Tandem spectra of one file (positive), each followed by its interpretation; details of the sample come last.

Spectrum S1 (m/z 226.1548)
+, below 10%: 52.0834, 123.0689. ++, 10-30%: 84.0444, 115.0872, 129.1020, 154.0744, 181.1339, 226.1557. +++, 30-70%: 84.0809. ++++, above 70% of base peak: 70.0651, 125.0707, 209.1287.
C11H20N3O2+; most likely C11H19N3O2 as [M+H]+. No structure assigned. Class: Carboxylic acids and derivatives. Eluted at 810 s. Energy setting: 50.
Chance of each structure for C11H19N3O2 [M+H]+: NCCCCC1NC(=O)C2CCCN2C1=O, p=0.30; not listed, p=0.70
Peak formulas, by exact mass: 70.0651: C4H8N+; 84.0444: C4H6NO+; 84.0809: C5H10N+; 115.0872: C5H11N2O+; 125.0707: C6H9N2O+; 129.1020: C6H13N2O+ (C5H7NO lost); 154.0744: C7H10N2O2+•; 181.1339: C10H17N2O+ (CH3NO lost); 209.1287: C11H17N2O2+ (NH3 lost); 226.1557: C11H20N3O2+ (precursor)

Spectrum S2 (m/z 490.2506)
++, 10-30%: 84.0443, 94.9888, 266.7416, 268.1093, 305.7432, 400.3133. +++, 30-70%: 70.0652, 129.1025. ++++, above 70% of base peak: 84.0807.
C20H36N5O9+; most likely C20H35N5O9 as [M+H]+. No structure assigned. Eluted at 811 s. Energy setting: 50.
Peak formulas, by exact mass: 70.0652: C4H8N+; 84.0443: C4H6NO+; 84.0807: C5H10N+; 129.1025: C6H13N2O+; 268.1093: C17H16O3+•

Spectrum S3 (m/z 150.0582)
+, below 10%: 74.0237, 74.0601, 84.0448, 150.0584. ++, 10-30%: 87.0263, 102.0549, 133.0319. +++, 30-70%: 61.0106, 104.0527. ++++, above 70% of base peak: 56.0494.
[M+H]+, C5H11NO2S, NC(CCSC)C(=O)O, Methionine [level 2] Isomers are not excluded. Eluted at 811 s. Energy setting: 50.
Peak formulas, by exact mass: 56.0494: C3H6N+ (C2H6O2S lost); 61.0106: C2H5S+ (C3H7NO2 lost); 74.0237: C2H4NO2+ (C3H8S lost); 74.0601: C3H8NO+ (C2H4OS lost); 84.0448: C4H6NO+ (CH6OS lost); 87.0263: C4H7S+ (CH5NO2 lost); 102.0549: C4H8NO2+ (CH4S lost); 104.0527: C4H10NS+ (CH2O2 lost); 133.0319: C5H9O2S+ (NH3 lost); 150.0584: C5H12NO2S+ (precursor)

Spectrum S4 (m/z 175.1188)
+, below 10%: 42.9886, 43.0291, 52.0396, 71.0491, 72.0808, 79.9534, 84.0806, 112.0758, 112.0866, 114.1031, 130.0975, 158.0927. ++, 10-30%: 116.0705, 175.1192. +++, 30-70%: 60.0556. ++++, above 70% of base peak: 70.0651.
Neutral formula C6H14N4O2 ([M+H]+); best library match Arginine, SMILES N=C(N)NCCCC(N)C(=O)O. Eluted at 811 s. Energy setting: 50.
Peak formulas, by exact mass: 70.0651: C4H8N+; 71.0491: C4H7O+; 72.0808: C4H10N+; 112.0866: C5H10N3+ (CH5NO2 lost); 116.0705: C5H10NO2+ (*CCCC(N)C(=O)O); 130.0975: C5H12N3O+ (CH3NO lost); 158.0927: C6H12N3O2+ (NH3 lost); 175.1192: C6H15N4O2+ (precursor)

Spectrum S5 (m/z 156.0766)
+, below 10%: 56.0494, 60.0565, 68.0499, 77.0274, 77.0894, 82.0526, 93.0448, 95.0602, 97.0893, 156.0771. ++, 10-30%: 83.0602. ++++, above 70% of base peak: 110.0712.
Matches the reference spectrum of histidine. Formula C6H9N3O2, ion [M+H]+, structure NC(Cc1cnc[nH]1)C(=O)O. Stereochemistry is not determined. Eluted at 811 s. Energy setting: 50.
Peak formulas, by exact mass: 56.0494: C3H6N+; 68.0499: C4H6N+ (C2H4N2O2 lost); 83.0602: C4H7N2+ (*Cc1cnc[nH]1); 93.0448: C5H5N2+ (CH5NO2 lost); 95.0602: C5H7N2+ (CH3NO2 lost); 110.0712: C5H8N3+ histidine immonium; 156.0771: C6H10N3O2+ (precursor)

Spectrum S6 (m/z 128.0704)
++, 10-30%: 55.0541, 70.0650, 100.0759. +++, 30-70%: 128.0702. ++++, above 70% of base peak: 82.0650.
Ion formula C6H10NO2+; adduct and structure open. Eluted at 811 s. Energy setting: 50.
Chance of each structure: O=C(O)C1=NCCCC1 as [M+H]+, p=0.31; Isoguvacine, O=C(O)C1=CCNCC1 as [M+H]+, p=0.07; O=C(O)C1CCC(O)CN1 as [M+H-H2O]+, p=0.04; 4-Methylene-proline, C=C1CNC(C(=O)O)C1 as [M+H]+, p=0.04; not listed, p=0.54
Peak formulas, by exact mass: 55.0541: C4H7+ (C2H3NO2 lost); 70.0650: C4H8N+ (C2H2O2 lost); 82.0650: C5H8N+ (CH2O2 lost); 100.0759: C5H10NO+ (CO lost); 128.0702: C6H10NO2+ (precursor)

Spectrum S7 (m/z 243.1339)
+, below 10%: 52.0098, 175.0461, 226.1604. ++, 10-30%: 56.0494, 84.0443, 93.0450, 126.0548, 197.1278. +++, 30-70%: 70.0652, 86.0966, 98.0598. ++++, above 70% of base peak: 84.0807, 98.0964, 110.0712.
Ion formula C11H19N2O4+; adduct and structure open. Eluted at 811 s. Energy setting: 50.
Peak formulas, by exact mass: 56.0494: C3H6N+; 70.0652: C4H8N+; 84.0443: C4H6NO+; 84.0807: C5H10N+; 86.0966: C5H12N+; 93.0450: C5H5N2+; 98.0598: C5H8NO+; 98.0964: C6H12N+; 126.0548: C6H8NO2+; 197.1278: C10H17N2O2+ (CH2O2 lost)

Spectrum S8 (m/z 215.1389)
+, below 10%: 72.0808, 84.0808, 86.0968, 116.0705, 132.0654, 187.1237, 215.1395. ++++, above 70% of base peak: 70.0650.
Level 2: H-Pro-Val-OH | C10H18N2O3 | [M+H]+ | CC(C)C(NC(=O)C1CCCN1)C(=O)O. Eluted at 812 s. Energy setting: 50.
Peak formulas, by exact mass: 70.0650: C4H8N+ pyrrolinium (proline/pyrrolidine immonium); 72.0808: C4H10N+ valine immonium; 84.0808: C5H10N+; 86.0968: C5H12N+; 116.0705: C5H10NO2+ (*NC(C(=O)O)C(C)C); 215.1395: C10H19N2O3+ (precursor)

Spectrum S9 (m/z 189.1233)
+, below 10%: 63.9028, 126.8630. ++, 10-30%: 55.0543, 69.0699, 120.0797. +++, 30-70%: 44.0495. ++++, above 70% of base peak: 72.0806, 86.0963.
C8H17N2O3+; most likely C8H16N2O3 as [M+H]+. No structure assigned. Class: Carboxylic acids and derivatives. Eluted at 812 s. Energy setting: 50.
Peak formulas, by exact mass: 44.0495: C2H6N+; 55.0543: C4H7+; 69.0699: C5H9+; 72.0806: C4H10N+; 86.0963: C5H12N+

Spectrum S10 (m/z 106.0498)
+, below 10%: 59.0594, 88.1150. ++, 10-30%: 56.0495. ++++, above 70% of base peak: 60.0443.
C3H8NO3+; most likely C3H7NO3 as [M+H]+. No structure assigned. Eluted at 812 s. Energy setting: 50.
Peak formulas, by exact mass: 60.0443: C2H6NO+ (CH2O2 lost)

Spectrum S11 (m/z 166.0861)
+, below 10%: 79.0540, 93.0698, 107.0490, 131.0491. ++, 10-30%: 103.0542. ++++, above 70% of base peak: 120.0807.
Level 2: Phenylalanine | C9H11NO2 | [M+H]+ | NC(Cc1ccccc1)C(=O)O. (Organic acids and derivatives > Carboxylic acids and derivatives). Eluted at 813 s. Energy setting: 50.
Peak formulas, by exact mass: 79.0540: C6H7+ (C3H5NO2 lost); 93.0698: C7H9+ (C2H3NO2 lost); 103.0542: C8H7+ (CH5NO2 lost); 107.0490: C7H7O+ (C2H5NO lost); 120.0807: C8H10N+ (CH2O2 lost); 131.0491: C9H7O+ (H2O + NH3 lost)

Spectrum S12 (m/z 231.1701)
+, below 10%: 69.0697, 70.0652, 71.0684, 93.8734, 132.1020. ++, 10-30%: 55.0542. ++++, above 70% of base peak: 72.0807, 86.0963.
Neutral formula C11H22N2O3 ([M+H]+); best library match ValylIsoleucine, SMILES CC(C)C(N)C(=O)NC(C(=O)O)C(C)CC. Isomers are not excluded. Eluted at 813 s. Energy setting: 50.
Peak formulas, by exact mass: 55.0542: C4H7+; 70.0652: C4H8N+; 72.0807: C4H10N+; 86.0963: C5H12N+; 132.1020: C6H14NO2+ (C5H9NO lost)

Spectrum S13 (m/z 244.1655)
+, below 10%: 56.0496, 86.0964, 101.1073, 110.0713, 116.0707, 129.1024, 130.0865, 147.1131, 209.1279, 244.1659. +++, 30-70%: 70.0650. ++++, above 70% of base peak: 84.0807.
Level 3: C11H21N3O3 | [M+H]+ | Lysylproline or isomer | NCCCCC(N)C(=O)N1CCCC1C(=O)O. Compound class: Carboxylic acids and derivatives. Eluted at 813 s. Energy setting: 50.
Peak formulas, by exact mass: 56.0496: C3H6N+; 70.0650: C4H8N+; 84.0807: C5H10N+; 86.0964: C5H12N+; 101.1073: C5H13N2+; 116.0707: C5H10NO2+; 129.1024: C6H13N2O+; 130.0865: C6H12NO2+; 147.1131: C6H15N2O2+ (C5H7NO lost); 209.1279: C11H17N2O2+ (H2O + NH3 lost); 244.1659: C11H22N3O3+ (precursor)

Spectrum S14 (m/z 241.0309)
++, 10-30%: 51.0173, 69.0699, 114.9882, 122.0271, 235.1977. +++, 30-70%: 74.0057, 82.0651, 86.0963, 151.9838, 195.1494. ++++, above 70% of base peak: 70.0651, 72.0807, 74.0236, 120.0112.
C6H12N2O4S2, seen as [M+H]+; assigned to Cystine, NC(CSSCC(N)C(=O)O)C(=O)O. Class: Carboxylic acids and derivatives. Eluted at 813 s. Energy setting: 50.
Chance of each structure for C6H12N2O4S2 [M+H]+: Cystine, NC(CSSCC(N)C(=O)O)C(=O)O, p=0.91; not listed, p=0.09
Peak formulas, by exact mass: 69.0699: C5H9+; 70.0651: C4H8N+; 72.0807: C4H10N+; 74.0057: C2H4NS+; 74.0236: C2H4NO2+; 82.0651: C5H8N+; 86.0963: C5H12N+; 120.0112: C3H6NO2S+; 122.0271: C3H8NO2S+; 151.9838: C3H6NO2S2+ (C3H7NO2 lost)

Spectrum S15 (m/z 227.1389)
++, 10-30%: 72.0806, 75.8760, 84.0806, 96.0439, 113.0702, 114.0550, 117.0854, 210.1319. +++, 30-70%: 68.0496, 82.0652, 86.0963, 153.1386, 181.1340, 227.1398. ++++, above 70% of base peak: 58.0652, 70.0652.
C11H19N2O3+; most likely C11H18N2O3 as [M+H]+. No structure assigned. Class: Carboxylic acids and derivatives. Eluted at 813 s. Energy setting: 50.
Chance of each structure for C11H18N2O3 [M+H]+: cyclo(L-Leu-L-4-Hyp), CC(C)CC1NC(=O)C2CC(O)CN2C1=O, p=0.12; CC(C)CC1NC(=O)C2C(O)CCN2C1=O, p=0.10; CCC(C)C1NC(=O)C2C(O)CCN2C1=O, p=0.07; CCC(C)C1NC(=O)C2CCC(O)N2C1=O, p=0.04; Staphyloamide A, CCC(C)C1NC(=O)C2(O)CCCN2C1=O, p=0.04; not listed, p=0.63
Peak formulas, by exact mass: 58.0652: C3H8N+; 68.0496: C4H6N+; 70.0652: C4H8N+; 72.0806: C4H10N+; 82.0652: C5H8N+; 84.0806: C5H10N+; 86.0963: C5H12N+; 96.0439: C5H6NO+; 113.0702: C5H9N2O+; 114.0550: C5H8NO2+; 153.1386: C9H17N2+ (C2H2O3 lost); 181.1340: C10H17N2O+ (CH2O2 lost); 227.1398: C11H19N2O3+ (precursor)

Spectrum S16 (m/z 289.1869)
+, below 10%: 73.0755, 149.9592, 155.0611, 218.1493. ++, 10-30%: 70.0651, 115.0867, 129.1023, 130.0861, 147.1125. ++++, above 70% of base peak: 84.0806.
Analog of alanylprolyllysine (CC(N)C(=O)N1CCCC1C(=O)NC(CCCCN)C(=O)O); mass difference -26.0157, -C2H2. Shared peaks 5, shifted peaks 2. So [M+H]+ of C12H24N4O4. The scaffold is a hypothesis. Eluted at 813 s. Energy setting: 50.
Peak formulas, by exact mass: 70.0651: C4H8N+; 73.0755: C3H9N2+; 84.0806: C5H10N+; 115.0867: C5H11N2O+; 129.1023: C6H13N2O+; 130.0861: C6H12NO2+; 147.1125: C6H15N2O2+; 218.1493: C9H20N3O3+ (C3H5NO lost)

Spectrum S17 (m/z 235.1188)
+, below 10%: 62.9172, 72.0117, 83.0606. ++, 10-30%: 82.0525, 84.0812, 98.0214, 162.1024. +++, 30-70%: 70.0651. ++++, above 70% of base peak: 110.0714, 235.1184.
C11H14N4O2, [M+H]+: Cyclo(his-pro) or an isomer (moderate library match). O=C1NC(Cc2cnc[nH]2)C(=O)N2CCCC12. (Carboxylic acids and derivatives). Eluted at 813 s. Energy setting: 50.
Peak formulas, by exact mass: 70.0651: C4H8N+; 83.0606: C4H7N2+; 110.0714: C5H8N3+; 162.1024: C9H12N3+ (C2H3NO2 lost); 235.1184: C11H15N4O2+ (precursor)

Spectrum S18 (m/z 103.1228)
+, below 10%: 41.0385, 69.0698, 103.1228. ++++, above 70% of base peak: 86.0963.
C5H14N2, seen as [M+H]+; assigned to Cadaverine, NCCCCCN. Eluted at 814 s. Energy setting: 50.
Chance of each structure for C5H14N2 [M+H]+: Cadaverine, NCCCCCN, p=0.91; not listed, p=0.09
Peak formulas, by exact mass: 86.0963: C5H12N+ (NH3 lost); 103.1228: C5H15N2+ (precursor)

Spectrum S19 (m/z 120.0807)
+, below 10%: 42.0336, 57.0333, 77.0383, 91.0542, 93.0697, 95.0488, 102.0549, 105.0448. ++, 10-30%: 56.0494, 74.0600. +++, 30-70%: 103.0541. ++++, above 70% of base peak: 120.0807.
Ion formula C8H10N+; adduct and structure open. May be an in-source fragment. Eluted at 814 s. Energy setting: 50.
Peak formulas, by exact mass: 56.0494: C3H6N+ (C5H4 lost); 77.0383: C6H5+ (C2H5N lost); 91.0542: C7H7+ (CH3N lost); 93.0697: C7H9+ (HCN lost); 103.0541: C8H7+ (NH3 lost); 120.0807: C8H10N+ (precursor)

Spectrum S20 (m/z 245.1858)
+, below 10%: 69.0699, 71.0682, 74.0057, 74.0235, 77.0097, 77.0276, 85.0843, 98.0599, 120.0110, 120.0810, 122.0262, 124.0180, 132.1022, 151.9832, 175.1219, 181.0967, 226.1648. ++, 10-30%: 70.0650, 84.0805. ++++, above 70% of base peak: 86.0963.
C12H25N2O3+; most likely C12H24N2O3 as [M+H]+. No structure assigned. Eluted at 814 s. Energy setting: 50.
Peak formulas, by exact mass: 69.0699: C5H9+; 70.0650: C4H8N+; 84.0805: C5H10N+; 86.0963: C5H12N+

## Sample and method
Species: Escherichia coli
MS platform: Thermo Orbitrap Exploris 240
Material: culture supernatant
Dose: 4x MIC
Strain: clinical isolate
Time: 2 h
Project: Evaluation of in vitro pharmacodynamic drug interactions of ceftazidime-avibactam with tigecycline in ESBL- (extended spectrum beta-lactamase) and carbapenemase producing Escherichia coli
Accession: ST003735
